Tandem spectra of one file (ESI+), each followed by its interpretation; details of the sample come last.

{"id": "S1", "chargeState": "1+", "precursorMz": 369.3506, "ms2": [[55.0546, 35, "C4H7+"], [67.0544, 53, "C5H7+"], [69.0700, 37, "C5H9+"], [79.0544, 27, "C6H7+"], [81.0699, 100, "C6H9+"], [83.0857, 31, "C6H11+"], [91.0543, 31, "C7H7+"], [93.0700, 45, "C7H9+"], [95.0856, 83, "C7H11+"], [105.0696, 52, "C8H9+"], [107.0854, 35, "C8H11+"], [109.1011, 59, "C8H13+"], [119.0855, 36, "C9H11+"], [133.1013, 29, "C10H13+"], [135.1165, 37, "C10H15+"], [147.1170, 73, "C11H15+"], [161.1324, 49, "C12H17+"], [369.3507, 73, "C27H45+ (precursor)"]]}
ID: The ion is C27H45+. Confidence 1.00. Retention 15.2 min. Collision energy 40.

{"id": "S2", "chargeState": "1+", "precursorMz": 538.3854, "ms2": [[57.0702, 6, "C4H9+"], [60.0810, 26, "C3H10N+"], [71.0728, 12], [86.0963, 80, "C5H12N+"], [92.0757, 7], [98.9841, 5, "H4O4P+"], [104.1068, 81, "C5H14NO+"], [124.9998, 55, "C2H6O4P+"], [184.0732, 100, "C5H15NO4P+"], [520.3714, 4], [538.3841, 29, "C27H57NO7P+ (precursor)"]]}
ID: Level 3: LPC 19:0 | C27H56NO7P | [M+H]+. The spectrum gives chain length, not branching or attachment site. Retention 15.2 min. Collision energy 40.

{"id": "S3", "chargeState": "1+", "precursorMz": 128.1180, "ms2": [[58.0653, 30, "C3H8N+ loss of C3H6N2"], [59.0608, 18, "C2H7N2+ loss of C4H7N"], [70.0652, 66, "C4H8N+ loss of C2H6N2"], [82.0654, 4, "C5H8N+ loss of CH6N2"], [83.0605, 5, "C4H7N2+ loss of C2H7N"], [84.0557, 7, "C3H6N3+ loss of C3H8"], [85.0068, 18], [85.0397, 5], [85.0759, 36, "C4H9N2+ loss of C2H5N"], [86.0603, 32], [87.0556, 9], [94.0119, 7], [100.0870, 6, "C4H10N3+ loss of C2H4"], [111.0917, 100, "C6H11N2+ loss of NH3"], [128.1180, 8, "C6H14N3+ (precursor)"]]}
ID: Ion C6H14N3+, likely [M+H]+ of C6H13N3; structure open. Confidence 0.89. Retention 15.2 min. Collision energy 40.
Ranked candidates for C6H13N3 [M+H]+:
  23% 2-(2-methyl-4,5-dihydroimidazol-1-yl)ethanamine, CC1=NCCN1CCN
  6% (2-methyl-1,4,5,6-tetrahydropyrimidin-6-yl)methanamine, CC1=NCCC(CN)N1
  4% 2,6-dimethyl-1,4,5,6-tetrahydropyrimidin-4-amine, CC1=NC(N)CC(C)N1
  67% not listed

{"id": "S4", "chargeState": "1+", "precursorMz": 338.3407, "ms2": [[55.0546, 87, "C4H7+"], [57.0702, 51, "C4H9+"], [67.0546, 42, "C5H7+"], [68.0009, 25], [69.0701, 100, "C5H9+"], [71.0858, 22, "C5H11+"], [81.0698, 30, "C6H9+"], [83.0857, 42, "C6H11+"], [93.0700, 31, "C7H9+"], [97.1012, 30, "C7H13+"], [105.0695, 26, "C8H9+"], [182.1624, 28], [242.1298, 21], [338.3401, 96, "C22H44NO+ (precursor)"]]}
ID: The ion is C22H44NO+. Confidence 1.00. Retention 15.3 min. Collision energy 40.

{"id": "S5", "chargeState": "1+", "precursorMz": 622.4072, "ms2": [[60.0810, 10, "C3H10N+"], [86.0964, 53, "C5H12N+"], [124.9997, 33, "C2H6O4P+"], [184.0732, 100, "C5H15NO4P+"], [622.4080, 7, "C31H61NO9P+ (precursor)"]]}
ID: Ion C31H61NO9P+, likely [M]+ of C31H61NO9P; structure open. Confidence 0.96. Retention 15.3 min. Collision energy 40.

{"id": "S6", "chargeState": "1+", "precursorMz": 856.5840, "ms2": [[60.0810, 10, "C3H10N+"], [86.0963, 71, "C5H12N+"], [124.9996, 40, "C2H6O4P+"], [184.0732, 100, "C5H15NO4P+"], [856.5808, 5, "C50H83NO8P+ (precursor)"]]}
ID: [M+H]+ of PC 42:9, C50H82NO8P. Confidence 0.98. Retention 15.6 min. Collision energy 40.

{"id": "S7", "chargeState": "1+", "precursorMz": 772.5864, "ms2": [[86.0965, 61, "C5H12N+"], [124.9996, 42, "C2H6O4P+"], [184.0732, 100, "C5H15NO4P+"]]}
ID: The ion is C43H83NO8P+. Likely class: Glycerophospholipids. Confidence 0.99. Retention 15.6 min. Collision energy 40.

{"id": "S8", "chargeState": "1+", "precursorMz": 402.3564, "ms2": [[57.0700, 25, "C4H9+"], [71.0856, 9, "C5H11+"], [73.0283, 9, "C3H5O2+"], [92.9867, 6], [184.9063, 6], [233.7755, 6], [283.2625, 100, "C18H35O2+"], [284.2647, 7], [402.3546, 33, "C23H48NO4+ (precursor)"]]}
ID: The ion is C23H48NO4+. Confidence 0.99. Retention 15.7 min. Collision energy 40.
Ranked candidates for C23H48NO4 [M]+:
  37% 2-hexadecanoyloxyethyl-bis(2-hydroxyethyl)-methylazanium, CCCCCCCCCCCCCCCC(=O)OCC[N+](C)(CCO)CCO
  63% not listed

{"id": "S9", "chargeState": "1+", "precursorMz": 166.0971, "ms2": [[83.0603, 10, "C4H7N2+ loss of C4H5NO"], [84.0443, 5, "C4H6NO+ loss of C4H6N2"], [84.9595, 5], [107.0605, 9, "C6H7N2+ loss of C2H5NO"], [124.0869, 100, "C6H10N3+ loss of C2H2O"], [125.0707, 5, "C6H9N2O+ loss of C2H3N"], [125.0819, 4], [142.9666, 5], [148.0866, 5, "C8H10N3+ loss of H2O"], [166.0973, 13, "C8H12N3O+ (precursor)"]]}
ID: Ion C8H12N3O+, likely [M+H]+ of C8H11N3O; structure open. Confidence 0.84. Retention 15.8 min. Collision energy 40.

{"id": "S10", "chargeState": "1+", "precursorMz": 149.0819, "ms2": [[67.0292, 57, "C3H3N2+ loss of C4H6N2"], [67.9349, 45], [73.9875, 11], [73.9919, 10], [81.9957, 10], [107.0602, 19, "C6H7N2+ loss of CH2N2"], [108.0557, 24, "C5H6N3+ loss of C2H3N"], [108.0686, 11, "C6H8N2+•"], [109.0761, 19, "C6H9N2+ loss of CN2"], [114.9372, 11], [117.8793, 12], [122.0712, 14, "C6H8N3+ loss of HCN"], [149.0809, 100, "C7H9N4+ (precursor)"]]}
ID: The ion is C7H9N4+. Confidence 1.00. Retention 15.9 min. Collision energy 40.

{"id": "S11", "chargeState": "1+", "precursorMz": 400.3410, "ms2": [[60.0810, 8, "C3H10N+"], [85.0285, 100, "C4H5O2+"], [400.3405, 33, "C23H46NO4+ (precursor)"]]}
ID: The ion is C23H46NO4+. Likely class: Fatty Acyls. Confidence 1.00. Retention 15.9 min. Collision energy 40.

{"id": "S12", "chargeState": "1+", "precursorMz": 383.3302, "ms2": [[79.0540, 19, "C6H7+"], [81.0700, 94, "C6H9+"], [95.0849, 20, "C7H11+"], [121.9245, 18], [373.1527, 21], [383.3293, 100, "C27H43O+ (precursor)"]]}
ID: The ion is C27H43O+. Likely class: Steroids and steroid derivatives. Confidence 0.91. Retention 15.9 min. Collision energy 40.
Ranked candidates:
  35% 3,5-cholestadien-7-one, CC(C)CCCC(C)C1CCC2C3C(=O)C=C4C=CCCC4(C)C3CCC12C as [M+H]+
  10% CC(C)CCCC(C)C1CCC2C3C(C=O)=C4C=CCCC4(C)C3CCC12C as [M+H]+
  7% CC(C)CCCC(C)C1CCC2C3C(O)C4OC45CC(O)CCC5(C)C3CCC12C as [M+H-2H2O]+
  5% CC(C)CCCC(C)C1CCC2C3CC(=O)C4=CC=CCC4(C)C3CCC12C as [M+H]+
  43% not listed

{"id": "S13", "chargeState": "1+", "precursorMz": 369.3505, "ms2": [[55.0545, 29, "C4H7+"], [67.0544, 52, "C5H7+"], [69.0700, 40, "C5H9+"], [79.0543, 26, "C6H7+"], [81.0699, 100, "C6H9+"], [83.0855, 31, "C6H11+"], [91.0543, 28, "C7H7+"], [93.0700, 50, "C7H9+"], [95.0856, 83, "C7H11+"], [105.0696, 51, "C8H9+"], [107.0854, 37, "C8H11+"], [109.1011, 66, "C8H13+"], [119.0855, 39, "C9H11+"], [133.1013, 28, "C10H13+"], [135.1166, 40, "C10H15+"], [147.1170, 73, "C11H15+"], [161.1324, 48, "C12H17+"], [369.3507, 75, "C27H45+ (precursor)"]]}
ID: The ion is C27H45+. Confidence 1.00. Retention 15.9 min. Collision energy 40.

{"id": "S14", "chargeState": "1+", "precursorMz": 552.4014, "ms2": [[86.0964, 79, "C5H12N+"], [104.1068, 100, "C5H14NO+"], [110.0322, 17], [125.0002, 35, "C2H6O4P+"], [130.0334, 19], [184.0726, 38, "C5H15NO4P+"], [306.0710, 19]]}
ID: LPC 20:0, C28H58NO7P, [M+H]+; lysophosphatidylcholine by its class-specific fragments. Retention 16.0 min. Collision energy 40.

{"id": "S15", "chargeState": "1+", "precursorMz": 834.5977, "ms2": [[60.0810, 13, "C3H10N+"], [71.0729, 5], [86.0964, 68, "C5H12N+"], [98.9841, 6, "H4O4P+"], [104.1067, 5, "C5H14NO+"], [124.9997, 41, "C2H6O4P+"], [184.0732, 100, "C5H15NO4P+"], [834.6026, 5, "C48H85NO8P+ (precursor)"]]}
ID: Lipid: PC 40:6 (C48H84NO8P, [M+H]+). Retention 16.0 min. Collision energy 40.

{"id": "S16", "chargeState": "1+", "precursorMz": 171.1488, "ms2": [[55.0545, 19, "C4H7+"], [69.0697, 9, "C5H9+"], [72.0444, 100, "C3H6NO+ loss of C6H13N"], [83.0854, 37, "C6H11+ loss of C3H8N2O"], [89.0708, 55, "C3H9N2O+ loss of C6H10"], [145.0876, 9], [148.9764, 9], [171.1495, 47, "C9H19N2O+ (precursor)"]]}
ID: Ion C9H19N2O+, likely [M+H]+ of C9H18N2O; structure open. Confidence 0.89. Retention 16.0 min. Collision energy 40.
Ranked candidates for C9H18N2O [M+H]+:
  28% 3-Cyclohexyl-1,1-dimethylurea, CN(C)C(=O)NC1CCCCC1
  72% not listed

{"id": "S17", "chargeState": "1+", "precursorMz": 426.3567, "ms2": [[60.0811, 11, "C3H10N+"], [85.0285, 100, "C4H5O2+"], [426.3563, 35, "C25H48NO4+ (precursor)"]]}
ID: The ion is C25H48NO4+. Likely class: Fatty Acyls. Confidence 1.00. Retention 16.1 min. Collision energy 40.

{"id": "S18", "chargeState": "1+", "precursorMz": 281.2468, "ms2": [[55.0546, 59, "C4H7+"], [57.0702, 25, "C4H9+"], [69.0698, 100, "C5H9+"], [71.0858, 15, "C5H11+"], [81.0700, 65, "C6H9+"], [83.0857, 58, "C6H11+"], [91.0543, 16, "C7H7+"], [95.0857, 21, "C7H11+"], [97.1020, 15, "C7H13+"], [109.1014, 13, "C8H13+"], [207.8862, 16]]}
ID: The ion is C18H33O2+. Likely class: Fatty Acyls. Confidence 1.00. Retention 16.2 min. Collision energy 40.

{"id": "S19", "chargeState": "1+", "precursorMz": 128.1180, "ms2": [[58.0655, 33, "C3H8N+ loss of C3H6N2"], [59.0606, 28, "C2H7N2+ loss of C4H7N"], [68.0498, 7, "C4H6N+ loss of C2H8N2"], [70.0652, 88, "C4H8N+ loss of C2H6N2"], [83.0602, 6, "C4H7N2+ loss of C2H7N"], [84.0555, 6, "C3H6N3+ loss of C3H8"], [85.0069, 16], [85.0394, 9], [85.0760, 31, "C4H9N2+ loss of C2H5N"], [86.0600, 30], [87.0553, 10], [88.0754, 9], [111.0913, 100, "C6H11N2+ loss of NH3"], [112.9529, 5], [126.1482, 5], [128.1182, 7, "C6H14N3+ (precursor)"]]}
ID: Ion C6H14N3+, likely [M+H]+ of C6H13N3; structure open. Confidence 0.88. Retention 16.3 min. Collision energy 40.
Ranked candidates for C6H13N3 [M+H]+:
  23% 2-(2-methyl-4,5-dihydroimidazol-1-yl)ethanamine, CC1=NCCN1CCN
  6% (2-methyl-1,4,5,6-tetrahydropyrimidin-6-yl)methanamine, CC1=NCCC(CN)N1
  4% 2,6-dimethyl-1,4,5,6-tetrahydropyrimidin-4-amine, CC1=NC(N)CC(C)N1
  67% not listed

{"id": "S20", "chargeState": "1+", "precursorMz": 813.6856, "ms2": [[60.0811, 14, "C3H10N+"], [71.0728, 6], [86.0963, 67, "C5H12N+"], [87.0995, 5], [92.0828, 5], [124.9997, 40, "C2H6O4P+"], [184.0731, 100, "C5H15NO4P+"], [185.0771, 10]]}
ID: [M+H]+ of SM 42:2;O2, C47H93N2O6P. Confidence 1.00. Retention 16.4 min. Collision energy 40.

{"id": "S21", "chargeState": "1+", "precursorMz": 289.1766, "ms2": [[83.0601, 15, "C4H7N2+"], [124.0869, 100, "C6H10N3+"], [165.1133, 16, "C8H13N4+"], [166.0974, 24, "C8H12N3O+"]]}
ID: Ion C14H21N6O+, likely [M+H]+ of C14H20N6O; structure open. Confidence 0.94. Retention 16.5 min. Collision energy 40.

{"id": "S22", "chargeState": "1+", "precursorMz": 744.5526, "ms2": [[60.0810, 12, "C3H10N+"], [86.0964, 53, "C5H12N+"], [92.0835, 11], [124.9996, 41, "C2H6O4P+"], [135.1576, 6], [184.0733, 100, "C5H15NO4P+"], [215.8327, 6], [224.9032, 6], [320.1824, 9], [521.5707, 7]]}
ID: Ion C41H79NO8P+, likely [M+H]+ of C41H78NO8P; structure open. Confidence 0.96. Retention 16.5 min. Collision energy 40.

{"id": "S23", "chargeState": "1+", "precursorMz": 806.5678, "ms2": [[60.0810, 11, "C3H10N+"], [71.0731, 6], [86.0964, 60, "C5H12N+"], [98.9841, 5, "H4O4P+"], [124.9997, 39, "C2H6O4P+"], [184.0733, 100, "C5H15NO4P+"]]}
ID: phosphatidylcholine; PC 38:6; C46H80NO8P; [M+H]+. Retention 16.6 min. Collision energy 40.

{"id": "S24", "chargeState": "1+", "precursorMz": 358.3667, "ms2": [[57.0702, 10, "C4H9+"], [70.0653, 20], [71.0855, 3, "C5H11+"], [77.1002, 1], [83.9856, 1], [85.1013, 1, "C6H13+"], [86.0960, 1], [88.0758, 26], [94.9680, 1], [102.0912, 7], [106.0862, 11], [124.9998, 2], [340.3558, 8], [358.3678, 100, "C22H48NO2+ (precursor)"]]}
ID: The ion is C22H48NO2+. Confidence 1.00. Retention 16.7 min. Collision energy 40.

{"id": "S25", "chargeState": "1+", "precursorMz": 856.5846, "ms2": [[67.9137, 12], [71.0731, 15], [77.9085, 9], [86.0966, 100, "C5H12N+"], [124.9997, 18, "C2H6O4P+"], [184.0736, 82, "C5H15NO4P+"], [233.1160, 11], [673.5084, 24], [838.9305, 11], [856.5818, 17, "C50H83NO8P+ (precursor)"]]}
ID: [M+H]+ of PC 42:9, C50H82NO8P. Confidence 0.94. Retention 16.7 min. Collision energy 40.

{"id": "S26", "chargeState": "1+", "precursorMz": 768.5901, "ms2": [[60.0810, 10, "C3H10N+"], [71.0730, 4], [86.0965, 60, "C5H12N+"], [98.9841, 4, "H4O4P+"], [124.9995, 37, "C2H6O4P+"], [184.0732, 100, "C5H15NO4P+"], [627.5295, 5]]}
ID: The ion is C44H83NO7P+. Confidence 0.96. Retention 16.8 min. Collision energy 40.

{"id": "S27", "chargeState": "1+", "precursorMz": 730.5370, "ms2": [[60.0812, 10, "C3H10N+"], [86.0963, 59, "C5H12N+"], [98.9841, 7, "H4O4P+"], [124.9996, 40, "C2H6O4P+"], [184.0731, 100, "C5H15NO4P+"]]}
ID: PC 32:2, C40H76NO8P, [M+H]+; phosphatidylcholine by its class-specific fragments. Retention 16.8 min. Collision energy 40.

{"id": "S28", "chargeState": "1+", "precursorMz": 834.5981, "ms2": [[60.0811, 13, "C3H10N+"], [71.0729, 7], [86.0964, 62, "C5H12N+"], [98.9841, 5, "H4O4P+"], [124.9997, 38, "C2H6O4P+"], [184.0733, 100, "C5H15NO4P+"], [834.6012, 5, "C48H85NO8P+ (precursor)"]]}
ID: Fragments are those of a phosphatidylcholine. Mass fits PC 40:6, C48H84NO8P, as [M+H]+. Retention 16.9 min. Collision energy 40.

{"id": "S29", "chargeState": "1+", "precursorMz": 772.5798, "ms2": [[60.0810, 11, "C3H10N+"], [71.0728, 6], [86.0964, 56, "C5H12N+"], [98.9840, 5, "H4O4P+"], [124.9998, 34, "C2H6O4P+"], [184.0733, 100, "C5H15NO4P+"]]}
ID: The ion is C43H83NO8P+. Confidence 0.99. Retention 16.9 min. Collision energy 40.

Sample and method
Source: Canis lupus familiaris
Mass spectrometer: Thermo Q Exactive Orbitrap
Sample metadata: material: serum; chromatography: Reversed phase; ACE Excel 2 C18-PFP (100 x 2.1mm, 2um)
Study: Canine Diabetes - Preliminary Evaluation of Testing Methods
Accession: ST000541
